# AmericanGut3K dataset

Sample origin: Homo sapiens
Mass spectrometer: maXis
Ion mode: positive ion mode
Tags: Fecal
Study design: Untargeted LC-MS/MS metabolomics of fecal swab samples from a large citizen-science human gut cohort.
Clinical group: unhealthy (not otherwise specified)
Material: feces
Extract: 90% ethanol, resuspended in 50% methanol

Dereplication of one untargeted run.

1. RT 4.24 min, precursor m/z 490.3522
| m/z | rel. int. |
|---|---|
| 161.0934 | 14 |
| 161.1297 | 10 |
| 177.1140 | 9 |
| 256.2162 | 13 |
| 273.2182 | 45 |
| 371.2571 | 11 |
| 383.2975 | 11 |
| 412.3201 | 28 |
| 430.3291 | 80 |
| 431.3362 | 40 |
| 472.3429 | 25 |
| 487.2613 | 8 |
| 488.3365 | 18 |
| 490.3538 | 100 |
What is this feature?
Best ion formula, uncertain: C29H48NO5+. Likely class: Steroids and steroid derivatives.
Peak formulas, by exact mass: m/z 256.2162 C19H28+•; m/z 273.2182 C19H29O+; m/z 371.2571 C24H35O3+; m/z 412.3201 C27H42NO2+ (loss of C2H6O3); m/z 430.3291 C27H44NO3+ (loss of C2H4O2); m/z 431.3362 C27H45NO3+•; m/z 472.3429 C29H46NO4+ (loss of H2O); m/z 490.3538 C29H48NO5+ precursor

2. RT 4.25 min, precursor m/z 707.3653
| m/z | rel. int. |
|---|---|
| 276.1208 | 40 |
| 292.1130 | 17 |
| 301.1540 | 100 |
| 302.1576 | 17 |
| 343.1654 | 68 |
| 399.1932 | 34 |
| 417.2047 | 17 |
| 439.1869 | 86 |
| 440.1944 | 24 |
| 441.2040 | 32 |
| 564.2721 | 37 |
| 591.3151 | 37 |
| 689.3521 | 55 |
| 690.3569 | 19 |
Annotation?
Best formula C41H49F3N2O5 as [M+H]+; not identified further.
Peak formulas, by exact mass: m/z 564.2721 C34H37F3NO3+; m/z 689.3521 C41H48F3N2O4+ (loss of H2O)

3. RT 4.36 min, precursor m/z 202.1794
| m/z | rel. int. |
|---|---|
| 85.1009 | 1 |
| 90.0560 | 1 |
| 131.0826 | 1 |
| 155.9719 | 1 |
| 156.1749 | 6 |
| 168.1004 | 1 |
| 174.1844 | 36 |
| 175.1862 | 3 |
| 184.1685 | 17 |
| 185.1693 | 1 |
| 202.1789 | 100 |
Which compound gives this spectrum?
Ion C11H24NO2+, likely [M+H]+ of C11H23NO2; structure open.
Peak formulas, by exact mass: m/z 156.1749 C10H22N+ (loss of CH2O2); m/z 174.1844 C10H24NO+ (loss of CO); m/z 184.1685 C11H22NO+ (loss of H2O); m/z 202.1789 C11H24NO2+ precursor
Chance of each structure for C11H23NO2 [M+H]+: CCCCCCCCN(C=O)CCO (in silico), p=18%; something else, p=82%

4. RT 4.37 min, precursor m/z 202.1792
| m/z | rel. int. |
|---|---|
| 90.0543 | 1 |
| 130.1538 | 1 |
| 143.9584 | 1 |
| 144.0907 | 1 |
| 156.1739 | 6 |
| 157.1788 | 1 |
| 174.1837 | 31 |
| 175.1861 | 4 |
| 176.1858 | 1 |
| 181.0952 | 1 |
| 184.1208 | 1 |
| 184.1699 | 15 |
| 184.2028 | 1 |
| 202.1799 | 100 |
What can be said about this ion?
Ion C11H24NO2+, likely [M+H]+ of C11H23NO2; structure open.
Peak formulas, by exact mass: m/z 156.1739 C10H22N+ (loss of CH2O2); m/z 174.1837 C10H24NO+ (loss of CO); m/z 184.1699 C11H22NO+ (loss of H2O); m/z 202.1799 C11H24NO2+ precursor
Chance of each structure for C11H23NO2 [M+H]+: CCCCCCCCN(C=O)CCO (in silico), p=18%; something else, p=82%

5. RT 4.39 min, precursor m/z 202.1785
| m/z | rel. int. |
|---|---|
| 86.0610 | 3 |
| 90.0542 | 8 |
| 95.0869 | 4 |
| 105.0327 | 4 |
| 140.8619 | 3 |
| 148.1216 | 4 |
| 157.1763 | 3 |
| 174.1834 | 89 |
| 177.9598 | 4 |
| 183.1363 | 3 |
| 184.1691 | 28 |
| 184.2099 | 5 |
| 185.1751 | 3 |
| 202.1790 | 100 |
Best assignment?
Ion C11H24NO2+, likely [M+H]+ of C11H23NO2; structure open.
Peak formulas, by exact mass: m/z 90.0542 C3H8NO2+; m/z 174.1834 C10H24NO+ (loss of CO); m/z 184.1691 C11H22NO+ (loss of H2O); m/z 202.1790 C11H24NO2+ precursor
Chance of each structure for C11H23NO2 [M+H]+: CCCCCCCCN(C=O)CCO (in silico), p=18%; something else, p=82%

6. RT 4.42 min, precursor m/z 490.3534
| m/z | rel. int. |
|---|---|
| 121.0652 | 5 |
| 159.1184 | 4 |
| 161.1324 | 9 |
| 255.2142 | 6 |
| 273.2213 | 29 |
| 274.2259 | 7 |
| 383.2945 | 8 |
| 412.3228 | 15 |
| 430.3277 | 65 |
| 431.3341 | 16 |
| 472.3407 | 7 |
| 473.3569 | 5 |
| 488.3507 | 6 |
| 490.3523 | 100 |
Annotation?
Ion C29H48NO5+, likely [M+H]+ of C29H47NO5; structure open.
Peak formulas, by exact mass: m/z 121.0652 C8H9O+; m/z 161.1324 C12H17+; m/z 273.2213 C19H29O+; m/z 383.2945 C26H39O2+; m/z 430.3277 C27H44NO3+ (loss of C2H4O2); m/z 472.3407 C29H46NO4+ (loss of H2O)
Chance of each structure for C29H47NO5 [M+H]+: CC(=O)OC1CC(CO)CNC12OC1CC3C4CCC5CC(O)CCC5(C)C4CCC3(C)C1C2C (in silico), p=15%; CC(=O)OC1CCC2(C)C(CCC3C2CCC2(C)C3CC3OC4(NCC(CO)CC4O)C(C)C32)C1 (in silico), p=3%; something else, p=82%

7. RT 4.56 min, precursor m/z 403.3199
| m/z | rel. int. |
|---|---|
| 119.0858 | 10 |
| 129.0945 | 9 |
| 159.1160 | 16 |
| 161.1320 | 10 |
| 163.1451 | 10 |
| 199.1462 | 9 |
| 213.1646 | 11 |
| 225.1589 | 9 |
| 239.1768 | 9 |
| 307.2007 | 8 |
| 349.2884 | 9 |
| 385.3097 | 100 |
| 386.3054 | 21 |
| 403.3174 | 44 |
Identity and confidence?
The ion is C26H43O3+.
Peak formulas, by exact mass: m/z 119.0858 C9H11+; m/z 159.1160 C12H15+; m/z 161.1320 C12H17+; m/z 199.1462 C15H19+; m/z 349.2884 C26H37+ (loss of 3 H2O); m/z 385.3097 C26H41O2+ (loss of H2O); m/z 403.3174 C26H43O3+ precursor

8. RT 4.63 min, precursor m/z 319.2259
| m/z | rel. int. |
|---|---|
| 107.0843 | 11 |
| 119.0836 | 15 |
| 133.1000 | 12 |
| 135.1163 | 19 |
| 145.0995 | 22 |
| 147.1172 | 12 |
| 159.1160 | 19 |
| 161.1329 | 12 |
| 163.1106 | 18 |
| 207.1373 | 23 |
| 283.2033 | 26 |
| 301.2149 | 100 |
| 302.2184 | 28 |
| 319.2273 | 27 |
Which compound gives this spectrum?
The ion is C20H31O3+.
Peak formulas, by exact mass: m/z 107.0843 C8H11+; m/z 133.1000 C10H13+; m/z 135.1163 C10H15+; m/z 145.0995 C11H13+; m/z 147.1172 C11H15+; m/z 159.1160 C12H15+; m/z 163.1106 C11H15O+; m/z 207.1373 C13H19O2+; m/z 283.2033 C20H27O+ (loss of 2 H2O); m/z 301.2149 C20H29O2+ (loss of H2O); m/z 319.2273 C20H31O3+ precursor

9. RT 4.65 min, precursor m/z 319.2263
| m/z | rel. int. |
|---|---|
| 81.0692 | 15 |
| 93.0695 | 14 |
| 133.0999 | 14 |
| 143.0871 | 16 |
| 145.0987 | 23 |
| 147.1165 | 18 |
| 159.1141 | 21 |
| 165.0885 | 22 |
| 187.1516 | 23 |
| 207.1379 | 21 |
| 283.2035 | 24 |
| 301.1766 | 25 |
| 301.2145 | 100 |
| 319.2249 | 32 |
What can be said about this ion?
The ion is C20H31O3+.
Peak formulas, by exact mass: m/z 81.0692 C6H9+; m/z 93.0695 C7H9+; m/z 133.0999 C10H13+; m/z 147.1165 C11H15+; m/z 207.1379 C13H19O2+; m/z 283.2035 C20H27O+ (loss of 2 H2O); m/z 301.2145 C20H29O2+ (loss of H2O); m/z 319.2249 C20H31O3+ precursor

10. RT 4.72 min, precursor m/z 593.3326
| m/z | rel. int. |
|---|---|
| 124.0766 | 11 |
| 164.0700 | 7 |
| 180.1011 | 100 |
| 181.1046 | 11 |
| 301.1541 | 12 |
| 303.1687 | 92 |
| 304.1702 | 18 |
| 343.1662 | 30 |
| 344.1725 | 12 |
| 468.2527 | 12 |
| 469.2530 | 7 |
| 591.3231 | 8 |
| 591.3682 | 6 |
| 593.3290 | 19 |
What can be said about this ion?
Ion C33H45N4O6+, likely [M+H]+ of C33H44N4O6; structure open. Likely class: Tetrapyrroles and derivatives.
Peak formulas, by exact mass: m/z 164.0700 C9H10NO2+; m/z 180.1011 C10H14NO2+; m/z 301.1541 C17H21N2O3+; m/z 303.1687 C17H23N2O3+; m/z 468.2527 C31H34NO3+; m/z 469.2530 C28H37O6+; m/z 593.3290 C33H45N4O6+ precursor
Chance of each structure for C33H44N4O6 [M+H]+: Urobilinogen, CCC1=C(C)C(Cc2[nH]c(Cc3[nH]c(CC4NC(=O)C(C)=C4CC)c(C)c3CCC(=O)O)c(CCC(=O)O)c2C)NC1=O, p=47%; CCC1=C(C)C(Cc2[nH]c(Cc3[nH]c(CC4NC(=O)C(CC)=C4C)c(C)c3CCC(=O)O)c(CCC(=O)O)c2C)NC1=O, p=14%; something else, p=39%

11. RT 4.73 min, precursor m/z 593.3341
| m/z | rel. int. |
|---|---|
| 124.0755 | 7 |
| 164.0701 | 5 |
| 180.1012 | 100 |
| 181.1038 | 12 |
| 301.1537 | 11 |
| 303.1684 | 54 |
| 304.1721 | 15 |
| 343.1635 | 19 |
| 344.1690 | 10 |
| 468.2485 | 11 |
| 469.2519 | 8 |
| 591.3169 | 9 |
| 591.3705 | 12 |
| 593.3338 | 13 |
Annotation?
Ion C33H45N4O6+, likely [M+H]+ of C33H44N4O6; structure open.
Peak formulas, by exact mass: m/z 124.0755 C7H10NO+; m/z 164.0701 C9H10NO2+; m/z 180.1012 C10H14NO2+; m/z 301.1537 C17H21N2O3+; m/z 303.1684 C17H23N2O3+; m/z 343.1635 C19H23N2O4+; m/z 593.3338 C33H45N4O6+ precursor
Chance of each structure for C33H44N4O6 [M+H]+: Urobilinogen, CCC1=C(C)C(Cc2[nH]c(Cc3[nH]c(CC4NC(=O)C(C)=C4CC)c(C)c3CCC(=O)O)c(CCC(=O)O)c2C)NC1=O, p=47%; CCC1=C(C)C(Cc2[nH]c(Cc3[nH]c(CC4NC(=O)C(CC)=C4C)c(C)c3CCC(=O)O)c(CCC(=O)O)c2C)NC1=O, p=14%; something else, p=39%

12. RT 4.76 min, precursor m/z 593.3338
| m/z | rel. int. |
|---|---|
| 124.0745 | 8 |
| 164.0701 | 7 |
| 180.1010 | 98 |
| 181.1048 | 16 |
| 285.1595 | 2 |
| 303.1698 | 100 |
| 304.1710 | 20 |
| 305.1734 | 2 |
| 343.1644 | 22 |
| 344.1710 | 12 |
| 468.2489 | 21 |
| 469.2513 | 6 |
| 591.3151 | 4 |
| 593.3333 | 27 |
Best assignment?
Ion C33H45N4O6+, likely [M+H]+ of C33H44N4O6; structure open.
Peak formulas, by exact mass: m/z 124.0745 C7H10NO+; m/z 164.0701 C9H10NO2+; m/z 180.1010 C10H14NO2+; m/z 303.1698 C17H23N2O3+; m/z 343.1644 C19H23N2O4+; m/z 344.1710 C19H24N2O4+•; m/z 593.3333 C33H45N4O6+ precursor
Chance of each structure for C33H44N4O6 [M+H]+: Urobilinogen, CCC1=C(C)C(Cc2[nH]c(Cc3[nH]c(CC4NC(=O)C(C)=C4CC)c(C)c3CCC(=O)O)c(CCC(=O)O)c2C)NC1=O, p=47%; CCC1=C(C)C(Cc2[nH]c(Cc3[nH]c(CC4NC(=O)C(CC)=C4C)c(C)c3CCC(=O)O)c(CCC(=O)O)c2C)NC1=O, p=14%; something else, p=39%

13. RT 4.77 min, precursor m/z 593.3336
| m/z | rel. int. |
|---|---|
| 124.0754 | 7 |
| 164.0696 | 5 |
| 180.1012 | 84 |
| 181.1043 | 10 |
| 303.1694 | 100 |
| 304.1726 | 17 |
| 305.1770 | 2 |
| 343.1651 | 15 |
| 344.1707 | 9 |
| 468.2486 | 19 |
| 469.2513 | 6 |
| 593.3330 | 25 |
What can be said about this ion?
Ion C33H45N4O6+, likely [M+H]+ of C33H44N4O6; structure open.
Peak formulas, by exact mass: m/z 124.0754 C7H10NO+; m/z 164.0696 C9H10NO2+; m/z 180.1012 C10H14NO2+; m/z 303.1694 C17H23N2O3+; m/z 593.3330 C33H45N4O6+ precursor
Chance of each structure for C33H44N4O6 [M+H]+: Urobilinogen, CCC1=C(C)C(Cc2[nH]c(Cc3[nH]c(CC4NC(=O)C(C)=C4CC)c(C)c3CCC(=O)O)c(CCC(=O)O)c2C)NC1=O, p=47%; CCC1=C(C)C(Cc2[nH]c(Cc3[nH]c(CC4NC(=O)C(CC)=C4C)c(C)c3CCC(=O)O)c(CCC(=O)O)c2C)NC1=O, p=14%; something else, p=39%

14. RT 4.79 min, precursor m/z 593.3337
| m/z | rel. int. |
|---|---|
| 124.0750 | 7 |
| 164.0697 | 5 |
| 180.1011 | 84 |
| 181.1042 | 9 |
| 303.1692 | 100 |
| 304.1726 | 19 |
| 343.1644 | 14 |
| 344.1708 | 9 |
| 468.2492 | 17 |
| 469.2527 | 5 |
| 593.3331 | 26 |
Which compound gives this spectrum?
Ion C33H45N4O6+, likely [M+H]+ of C33H44N4O6; structure open.
Peak formulas, by exact mass: m/z 124.0750 C7H10NO+; m/z 164.0697 C9H10NO2+; m/z 180.1011 C10H14NO2+; m/z 303.1692 C17H23N2O3+; m/z 343.1644 C19H23N2O4+; m/z 593.3331 C33H45N4O6+ precursor
Chance of each structure for C33H44N4O6 [M+H]+: Urobilinogen, CCC1=C(C)C(Cc2[nH]c(Cc3[nH]c(CC4NC(=O)C(C)=C4CC)c(C)c3CCC(=O)O)c(CCC(=O)O)c2C)NC1=O, p=47%; CCC1=C(C)C(Cc2[nH]c(Cc3[nH]c(CC4NC(=O)C(CC)=C4C)c(C)c3CCC(=O)O)c(CCC(=O)O)c2C)NC1=O, p=14%; something else, p=39%

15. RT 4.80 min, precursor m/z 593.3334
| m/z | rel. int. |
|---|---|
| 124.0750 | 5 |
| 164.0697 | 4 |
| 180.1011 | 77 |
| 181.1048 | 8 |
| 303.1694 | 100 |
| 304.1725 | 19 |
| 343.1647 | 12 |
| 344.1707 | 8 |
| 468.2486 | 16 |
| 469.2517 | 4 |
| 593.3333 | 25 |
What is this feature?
Ion C33H45N4O6+, likely [M+H]+ of C33H44N4O6; structure open.
Peak formulas, by exact mass: m/z 124.0750 C7H10NO+; m/z 180.1011 C10H14NO2+; m/z 303.1694 C17H23N2O3+; m/z 343.1647 C19H23N2O4+; m/z 593.3333 C33H45N4O6+ precursor
Chance of each structure for C33H44N4O6 [M+H]+: Urobilinogen, CCC1=C(C)C(Cc2[nH]c(Cc3[nH]c(CC4NC(=O)C(C)=C4CC)c(C)c3CCC(=O)O)c(CCC(=O)O)c2C)NC1=O, p=47%; CCC1=C(C)C(Cc2[nH]c(Cc3[nH]c(CC4NC(=O)C(CC)=C4C)c(C)c3CCC(=O)O)c(CCC(=O)O)c2C)NC1=O, p=14%; something else, p=39%

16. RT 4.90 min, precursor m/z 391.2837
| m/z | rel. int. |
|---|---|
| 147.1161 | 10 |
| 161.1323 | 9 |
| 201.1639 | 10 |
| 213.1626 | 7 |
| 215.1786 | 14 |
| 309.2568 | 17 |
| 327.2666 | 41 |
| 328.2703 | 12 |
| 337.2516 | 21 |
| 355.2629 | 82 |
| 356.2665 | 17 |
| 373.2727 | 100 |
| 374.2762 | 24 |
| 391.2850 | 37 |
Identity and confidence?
Tentative: 12-Ketolithocholic acid (C24H38O4, [M+H]+), C1CC2CC(O)CCC2(C)C2CC(=O)C3(C)C(C(C)CCC(=O)O)CCC3C12, or a close isomer.
Peak formulas, by exact mass: m/z 147.1161 C11H15+; m/z 161.1323 C12H17+; m/z 201.1639 C15H21+; m/z 213.1626 C16H21+; m/z 215.1786 C16H23+; m/z 309.2568 C23H33+ (loss of CH6O4); m/z 327.2666 C23H35O+ (loss of CH2O2 + H2O); m/z 337.2516 C24H33O+ (loss of 3 H2O); m/z 355.2629 C24H35O2+ (loss of 2 H2O); m/z 373.2727 C24H37O3+ (loss of H2O); m/z 391.2850 C24H39O4+ precursor

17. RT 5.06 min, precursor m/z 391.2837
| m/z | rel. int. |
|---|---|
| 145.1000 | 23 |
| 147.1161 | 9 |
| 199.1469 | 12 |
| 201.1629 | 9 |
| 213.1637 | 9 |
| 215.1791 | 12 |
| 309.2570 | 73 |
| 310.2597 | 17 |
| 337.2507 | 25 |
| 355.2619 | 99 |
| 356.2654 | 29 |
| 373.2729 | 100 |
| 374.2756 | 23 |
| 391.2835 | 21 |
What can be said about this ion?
Level 3: C24H38O4 | [M+H]+ | 12-Ketolithocholic acid or isomer | C1CC(O)CC2CCC3C(CC(=O)C4(C)C(C(C)CCC(=O)O)CCC34)C12C.
Peak formulas, by exact mass: m/z 145.1000 C11H13+; m/z 147.1161 C11H15+; m/z 199.1469 C15H19+; m/z 201.1629 C15H21+; m/z 213.1637 C16H21+; m/z 215.1791 C16H23+; m/z 309.2570 C23H33+ (loss of CH6O4); m/z 337.2507 C24H33O+ (loss of 3 H2O); m/z 355.2619 C24H35O2+ (loss of 2 H2O); m/z 373.2729 C24H37O3+ (loss of H2O); m/z 391.2835 C24H39O4+ precursor

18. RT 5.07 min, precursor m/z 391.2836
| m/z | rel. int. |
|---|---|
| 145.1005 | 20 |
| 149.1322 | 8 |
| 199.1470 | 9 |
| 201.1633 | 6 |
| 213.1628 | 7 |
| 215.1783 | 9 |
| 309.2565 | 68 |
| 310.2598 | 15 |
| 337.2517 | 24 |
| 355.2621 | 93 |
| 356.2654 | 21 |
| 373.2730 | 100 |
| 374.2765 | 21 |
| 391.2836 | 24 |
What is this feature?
12-Ketolithocholic acid, C24H38O4, [M+H]+, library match (level 2). SMILES CC(CCC(=O)O)C1CCC2C3CCC4CC(O)CCC4(C)C3CC(=O)C12C.
Peak formulas, by exact mass: m/z 145.1005 C11H13+; m/z 149.1322 C11H17+; m/z 199.1470 C15H19+; m/z 201.1633 C15H21+; m/z 213.1628 C16H21+; m/z 215.1783 C16H23+; m/z 309.2565 C23H33+ (loss of CH6O4); m/z 337.2517 C24H33O+ (loss of 3 H2O); m/z 355.2621 C24H35O2+ (loss of 2 H2O); m/z 373.2730 C24H37O3+ (loss of H2O); m/z 391.2836 C24H39O4+ precursor

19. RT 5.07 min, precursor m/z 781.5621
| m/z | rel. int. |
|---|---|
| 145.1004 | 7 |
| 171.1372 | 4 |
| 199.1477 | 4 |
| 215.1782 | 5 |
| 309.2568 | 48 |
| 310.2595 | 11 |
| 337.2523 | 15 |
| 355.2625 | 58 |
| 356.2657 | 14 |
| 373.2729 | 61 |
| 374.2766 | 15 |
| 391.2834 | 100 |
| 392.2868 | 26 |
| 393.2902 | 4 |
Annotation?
The ion is C48H77O8+.
Peak formulas, by exact mass: m/z 145.1004 C11H13+; m/z 199.1477 C15H19+; m/z 215.1782 C16H23+; m/z 309.2568 C23H33+; m/z 337.2523 C24H33O+; m/z 355.2625 C24H35O2+; m/z 373.2729 C24H37O3+; m/z 391.2834 C24H39O4+

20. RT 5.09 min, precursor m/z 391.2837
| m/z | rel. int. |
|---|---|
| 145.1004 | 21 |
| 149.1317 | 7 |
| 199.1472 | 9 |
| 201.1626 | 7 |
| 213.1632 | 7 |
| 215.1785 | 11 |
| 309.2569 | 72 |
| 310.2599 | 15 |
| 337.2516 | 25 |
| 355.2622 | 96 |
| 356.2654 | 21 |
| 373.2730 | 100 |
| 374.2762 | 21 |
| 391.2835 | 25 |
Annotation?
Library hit: 12-Ketolithocholic acid; C24H38O4; [M+H]+; CC(CCC(=O)O)C1CCC2C3CCC4CC(O)CCC4(C)C3CC(=O)C12C.
Peak formulas, by exact mass: m/z 145.1004 C11H13+; m/z 149.1317 C11H17+; m/z 199.1472 C15H19+; m/z 201.1626 C15H21+; m/z 213.1632 C16H21+; m/z 215.1785 C16H23+; m/z 309.2569 C23H33+ (loss of CH6O4); m/z 337.2516 C24H33O+ (loss of 3 H2O); m/z 355.2622 C24H35O2+ (loss of 2 H2O); m/z 373.2730 C24H37O3+ (loss of H2O); m/z 391.2835 C24H39O4+ precursor

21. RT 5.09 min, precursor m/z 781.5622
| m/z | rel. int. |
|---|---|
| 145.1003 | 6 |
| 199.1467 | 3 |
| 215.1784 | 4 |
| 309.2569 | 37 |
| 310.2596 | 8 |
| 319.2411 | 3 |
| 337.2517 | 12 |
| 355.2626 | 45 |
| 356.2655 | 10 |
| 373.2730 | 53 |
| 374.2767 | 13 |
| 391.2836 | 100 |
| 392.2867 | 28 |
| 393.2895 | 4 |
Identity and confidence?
The ion is C48H77O8+. Likely class: Steroids and steroid derivatives.
Peak formulas, by exact mass: m/z 145.1003 C11H13+; m/z 215.1784 C16H23+; m/z 309.2569 C23H33+; m/z 337.2517 C24H33O+; m/z 355.2626 C24H35O2+; m/z 373.2730 C24H37O3+; m/z 391.2836 C24H39O4+

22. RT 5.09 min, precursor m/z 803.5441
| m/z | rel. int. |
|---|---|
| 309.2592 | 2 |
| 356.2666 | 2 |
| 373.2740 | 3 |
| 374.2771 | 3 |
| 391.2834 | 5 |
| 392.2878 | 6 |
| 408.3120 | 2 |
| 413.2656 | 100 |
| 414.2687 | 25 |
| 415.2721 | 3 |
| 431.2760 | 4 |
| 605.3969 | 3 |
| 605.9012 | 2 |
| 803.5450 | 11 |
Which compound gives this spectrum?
The ion is C48H76NaO8+. Likely class: Steroids and steroid derivatives.
Peak formulas, by exact mass: m/z 391.2834 C24H39O4+; m/z 803.5450 C48H76NaO8+ precursor

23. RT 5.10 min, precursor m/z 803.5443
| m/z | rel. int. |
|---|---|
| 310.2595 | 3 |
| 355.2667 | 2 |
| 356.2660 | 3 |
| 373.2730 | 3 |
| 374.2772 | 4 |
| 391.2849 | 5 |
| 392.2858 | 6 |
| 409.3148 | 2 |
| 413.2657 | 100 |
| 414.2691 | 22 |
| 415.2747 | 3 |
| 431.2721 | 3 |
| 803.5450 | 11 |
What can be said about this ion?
The ion is C48H76NaO8+.
Peak formulas, by exact mass: m/z 391.2849 C24H39O4+; m/z 803.5450 C48H76NaO8+ precursor

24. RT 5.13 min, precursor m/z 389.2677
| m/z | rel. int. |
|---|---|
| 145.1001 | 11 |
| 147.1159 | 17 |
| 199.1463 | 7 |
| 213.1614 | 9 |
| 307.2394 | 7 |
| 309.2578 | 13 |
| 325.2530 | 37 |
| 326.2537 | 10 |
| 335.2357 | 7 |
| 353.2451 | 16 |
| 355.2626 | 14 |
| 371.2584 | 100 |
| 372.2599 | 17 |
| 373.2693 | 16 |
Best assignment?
The ion is C24H37O4+.
Peak formulas, by exact mass: m/z 145.1001 C11H13+; m/z 147.1159 C11H15+; m/z 199.1463 C15H19+; m/z 213.1614 C16H21+; m/z 307.2394 C23H31+ (loss of CH6O4); m/z 309.2578 C23H33+ (loss of CH4O4); m/z 325.2530 C23H33O+ (loss of CH2O2 + H2O); m/z 335.2357 C24H31O+ (loss of 3 H2O); m/z 353.2451 C24H33O2+ (loss of 2 H2O); m/z 371.2584 C24H35O3+ (loss of H2O)

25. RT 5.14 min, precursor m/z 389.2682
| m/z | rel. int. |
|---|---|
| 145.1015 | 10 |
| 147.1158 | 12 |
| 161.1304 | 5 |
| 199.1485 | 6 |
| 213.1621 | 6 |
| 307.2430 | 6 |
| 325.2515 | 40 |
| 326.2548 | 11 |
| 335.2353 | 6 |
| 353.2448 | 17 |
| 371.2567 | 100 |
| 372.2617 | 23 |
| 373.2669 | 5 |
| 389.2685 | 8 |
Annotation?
The ion is C24H37O4+.
Peak formulas, by exact mass: m/z 145.1015 C11H13+; m/z 147.1158 C11H15+; m/z 199.1485 C15H19+; m/z 213.1621 C16H21+; m/z 325.2515 C23H33O+ (loss of CH2O2 + H2O); m/z 335.2353 C24H31O+ (loss of 3 H2O); m/z 353.2448 C24H33O2+ (loss of 2 H2O); m/z 371.2567 C24H35O3+ (loss of H2O); m/z 389.2685 C24H37O4+ precursor

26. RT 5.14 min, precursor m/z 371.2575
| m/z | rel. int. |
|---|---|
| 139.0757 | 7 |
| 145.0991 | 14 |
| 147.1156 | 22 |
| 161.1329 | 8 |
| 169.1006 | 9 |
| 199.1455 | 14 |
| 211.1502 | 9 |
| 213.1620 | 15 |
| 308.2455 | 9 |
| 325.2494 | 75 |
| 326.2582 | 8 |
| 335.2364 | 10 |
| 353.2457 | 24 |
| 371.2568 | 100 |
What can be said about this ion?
The ion is C24H35O3+.
Peak formulas, by exact mass: m/z 139.0757 C8H11O2+; m/z 147.1156 C11H15+; m/z 169.1006 C13H13+; m/z 213.1620 C16H21+; m/z 325.2494 C23H33O+ (loss of CH2O2); m/z 326.2582 C23H34O+•; m/z 335.2364 C24H31O+ (loss of 2 H2O); m/z 353.2457 C24H33O2+ (loss of H2O); m/z 371.2568 C24H35O3+ precursor
Chance of each structure for C24H34O3 [M+H]+: CC(CCC(=O)O)C1CCC2C3C=CC4C=CCCC4(C)C3CC(=O)C12C (in silico), p=10%; 3-Oxo-5beta-chola-8(14),11-dien-24-oic Acid, CC(CCC(=O)O)C1CCC2=C3CCC4CC(=O)CCC4(C)C3C=CC21C, p=4%; something else, p=86%

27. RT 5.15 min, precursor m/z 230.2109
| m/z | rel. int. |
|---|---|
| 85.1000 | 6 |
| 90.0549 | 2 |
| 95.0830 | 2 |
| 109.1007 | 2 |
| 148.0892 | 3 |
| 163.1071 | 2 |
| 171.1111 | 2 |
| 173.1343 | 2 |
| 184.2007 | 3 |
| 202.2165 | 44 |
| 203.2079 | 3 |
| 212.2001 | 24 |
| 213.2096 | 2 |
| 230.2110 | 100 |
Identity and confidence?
Ion C13H28NO2+, likely [M+H]+ of C13H27NO2; structure open.
Peak formulas, by exact mass: m/z 85.1000 C6H13+; m/z 109.1007 C8H13+; m/z 202.2165 C12H28NO+ (loss of CO); m/z 212.2001 C13H26NO+ (loss of H2O); m/z 230.2110 C13H28NO2+ precursor

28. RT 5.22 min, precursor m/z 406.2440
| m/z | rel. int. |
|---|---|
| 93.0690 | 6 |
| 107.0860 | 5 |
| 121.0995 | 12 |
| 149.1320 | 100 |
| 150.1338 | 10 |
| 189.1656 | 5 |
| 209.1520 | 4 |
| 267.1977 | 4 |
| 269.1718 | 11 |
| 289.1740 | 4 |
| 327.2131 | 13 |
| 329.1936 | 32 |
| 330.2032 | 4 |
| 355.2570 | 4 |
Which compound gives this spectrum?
Ion C19H36NO8+, likely [M+NH4]+ of C19H32O8; structure open.
Peak formulas, by exact mass: m/z 93.0690 C7H9+; m/z 107.0860 C8H11+; m/z 121.0995 C9H13+; m/z 149.1320 C11H17+; m/z 209.1520 C13H21O2+; m/z 269.1718 C15H25O4+; m/z 327.2131 C18H31O5+ (loss of CH5NO3); m/z 329.1936 C17H29O6+ (loss of C2H7NO2)

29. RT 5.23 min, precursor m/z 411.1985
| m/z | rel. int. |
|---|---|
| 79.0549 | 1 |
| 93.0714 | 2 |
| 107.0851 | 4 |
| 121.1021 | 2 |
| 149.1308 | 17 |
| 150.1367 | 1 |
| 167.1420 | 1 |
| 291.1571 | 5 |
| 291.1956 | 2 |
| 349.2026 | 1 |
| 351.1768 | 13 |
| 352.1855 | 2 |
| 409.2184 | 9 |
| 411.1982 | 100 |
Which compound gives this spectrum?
Ion C19H32NaO8+, likely [M+Na]+ of C19H32O8; structure open. Likely class: Carboxylic acids and derivatives.
Peak formulas, by exact mass: m/z 79.0549 C6H7+; m/z 107.0851 C8H11+; m/z 149.1308 C11H17+; m/z 167.1420 C11H19O+; m/z 291.1956 C18H27O3+; m/z 351.1768 C17H28NaO6+ (loss of C2H4O2); m/z 411.1982 C19H32NaO8+ precursor

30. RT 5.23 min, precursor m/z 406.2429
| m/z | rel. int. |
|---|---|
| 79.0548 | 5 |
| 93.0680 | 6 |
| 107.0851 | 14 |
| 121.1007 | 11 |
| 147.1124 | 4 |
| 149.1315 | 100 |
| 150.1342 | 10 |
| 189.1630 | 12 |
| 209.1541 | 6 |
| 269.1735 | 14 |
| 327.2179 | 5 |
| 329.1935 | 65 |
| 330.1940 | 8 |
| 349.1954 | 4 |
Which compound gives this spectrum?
Ion C19H36NO8+, likely [M+NH4]+ of C19H32O8; structure open. Likely class: Carboxylic acids and derivatives.
Peak formulas, by exact mass: m/z 79.0548 C6H7+; m/z 107.0851 C8H11+; m/z 121.1007 C9H13+; m/z 149.1315 C11H17+; m/z 189.1630 C14H21+; m/z 269.1735 C15H25O4+; m/z 329.1935 C17H29O6+ (loss of C2H7NO2)
